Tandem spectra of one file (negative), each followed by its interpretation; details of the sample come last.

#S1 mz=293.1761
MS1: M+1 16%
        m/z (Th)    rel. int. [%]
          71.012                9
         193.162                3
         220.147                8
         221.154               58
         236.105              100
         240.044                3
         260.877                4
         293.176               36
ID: Ion formula C17H25O4-; adduct and structure open. Confidence 1.00. tR 13.0 min. Energy setting: 21.5.
Peak assignments: m/z 293.176 C17H25O4- (precursor); m/z 236.105 C13H16O4-•; m/z 221.154 C14H21O2-

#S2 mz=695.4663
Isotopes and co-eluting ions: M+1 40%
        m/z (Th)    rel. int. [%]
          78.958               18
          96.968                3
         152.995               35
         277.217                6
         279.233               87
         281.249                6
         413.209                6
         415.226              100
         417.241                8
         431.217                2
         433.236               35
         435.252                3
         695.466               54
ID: [M-H]- of PA 18:2_18:2, C39H69O8P (rule-based lipid annotation). Double-bond positions are not determined. tR 13.1 min. Energy setting: 21.5.
Peak assignments: m/z 695.466 C39H68O8P- (precursor); m/z 433.236 C21H38O7P-; m/z 417.241 C21H38O6P-; m/z 415.226 C21H36O6P-; m/z 413.209 C21H34O6P-; m/z 281.249 C18H33O2-; m/z 279.233 C18H31O2-; m/z 277.217 C18H29O2-

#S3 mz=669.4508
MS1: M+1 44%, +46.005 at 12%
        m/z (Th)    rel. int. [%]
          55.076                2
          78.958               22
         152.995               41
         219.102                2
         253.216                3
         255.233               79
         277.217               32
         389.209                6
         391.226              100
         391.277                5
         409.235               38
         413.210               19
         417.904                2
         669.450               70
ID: Fragments are those of a phosphatidic acid. Mass fits PA 16:0_18:3, C37H67O8P, as [M-H]-. tR 13.1 min. Energy setting: 21.5.
Peak assignments: m/z 669.450 C37H66O8P- (precursor); m/z 413.210 C21H34O6P-; m/z 409.235 C19H38O7P-; m/z 391.226 C19H36O6P-; m/z 277.217 C18H29O2-; m/z 255.233 C16H31O2-

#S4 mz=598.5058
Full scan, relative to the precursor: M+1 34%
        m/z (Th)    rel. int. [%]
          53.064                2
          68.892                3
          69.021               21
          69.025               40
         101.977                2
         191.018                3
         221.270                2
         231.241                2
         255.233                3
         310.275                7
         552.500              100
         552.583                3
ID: Ion formula C35H68NO6-; adduct and structure open. Class: Sphingolipids. Confidence 1.00. tR 13.1 min. Energy setting: 21.5.
Peak assignments: m/z 552.500 C34H66NO4-; m/z 310.275 C19H36NO2-

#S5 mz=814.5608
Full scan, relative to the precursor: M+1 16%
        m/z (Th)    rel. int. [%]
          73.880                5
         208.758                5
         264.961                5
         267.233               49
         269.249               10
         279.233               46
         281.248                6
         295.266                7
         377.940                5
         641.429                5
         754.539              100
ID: phosphatidylcholine; PC 17:1_18:2; C43H80NO8P; [M+HCOO]-. Chain lengths come from the fragments; sn-positions and double-bond positions are open. tR 13.1 min. Energy setting: 21.5.
Peak assignments: m/z 754.539 C42H77NO8P-; m/z 281.248 C18H33O2-; m/z 279.233 C18H31O2-; m/z 269.249 C17H33O2-; m/z 267.233 C17H31O2-

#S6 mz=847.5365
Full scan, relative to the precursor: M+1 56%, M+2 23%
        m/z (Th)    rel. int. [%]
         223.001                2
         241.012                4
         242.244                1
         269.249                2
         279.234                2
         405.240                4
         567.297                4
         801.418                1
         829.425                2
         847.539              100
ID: Head-group and chain ions give phosphatidylinositol: PI 17:0_18:2, C44H81O13P, [M-H]-. Chain lengths come from the fragments; sn-positions and double-bond positions are open. tR 13.2 min. Energy setting: 21.5.
Peak assignments: m/z 847.539 C44H80O13P- (precursor); m/z 405.240 C20H38O6P-; m/z 279.234 C18H31O2-; m/z 269.249 C17H33O2-; m/z 241.012 C6H10O8P-; m/z 223.001 C6H8O7P-

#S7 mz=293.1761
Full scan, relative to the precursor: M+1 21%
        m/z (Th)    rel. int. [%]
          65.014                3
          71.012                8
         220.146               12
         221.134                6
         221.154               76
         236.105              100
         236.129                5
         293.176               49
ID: Likely formula C17H26O4 ([M-H]-, ion C17H25O4-). Confidence 0.99. tR 13.2 min. Energy setting: 21.5.
Candidates for C17H26O4 [M-H]-, with the chance of each: CC(C)(C)C1=CC(O)(CCC(=O)O)C=C(C(C)(C)C)C1=O (37%); CCOC(=O)C1=CC(O)(C(C)(C)C)C(=O)C(C(C)(C)C)=C1 (4%); (3,5-ditert-butyl-4-hydroxyphenyl) 3-hydroxypropanoate, CC(C)(C)c1cc(OC(=O)CCO)cc(C(C)(C)C)c1O (4%); other (55%)
Peak assignments: m/z 293.176 C17H25O4- (precursor); m/z 236.105 C13H16O4-•; m/z 221.154 C14H21O2-; m/z 221.134 C17H17-; m/z 220.146 C14H20O2-•

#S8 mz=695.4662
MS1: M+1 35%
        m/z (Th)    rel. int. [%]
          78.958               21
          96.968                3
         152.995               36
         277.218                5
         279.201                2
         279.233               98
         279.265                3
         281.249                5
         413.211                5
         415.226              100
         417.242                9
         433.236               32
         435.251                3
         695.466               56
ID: [M-H]- of PA 18:2_18:2, C39H69O8P (rule-based lipid annotation). Chain lengths come from the fragments; sn-positions and double-bond positions are open. tR 13.2 min. Energy setting: 21.5.
Peak assignments: m/z 695.466 C39H68O8P- (precursor); m/z 433.236 C21H38O7P-; m/z 417.242 C21H38O6P-; m/z 415.226 C21H36O6P-; m/z 281.249 C18H33O2-; m/z 279.233 C18H31O2-; m/z 277.218 C18H29O2-

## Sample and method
Organism: Solanum lycopersicum
MS platform: Thermo Q Exactive Plus Orbitrap
Extract: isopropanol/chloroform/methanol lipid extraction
Material: roots
Method: C30 reversed phase, negative mode
Strain: Moneymaker
Treatment: hypoxia (48 h waterlogging)
Dataset: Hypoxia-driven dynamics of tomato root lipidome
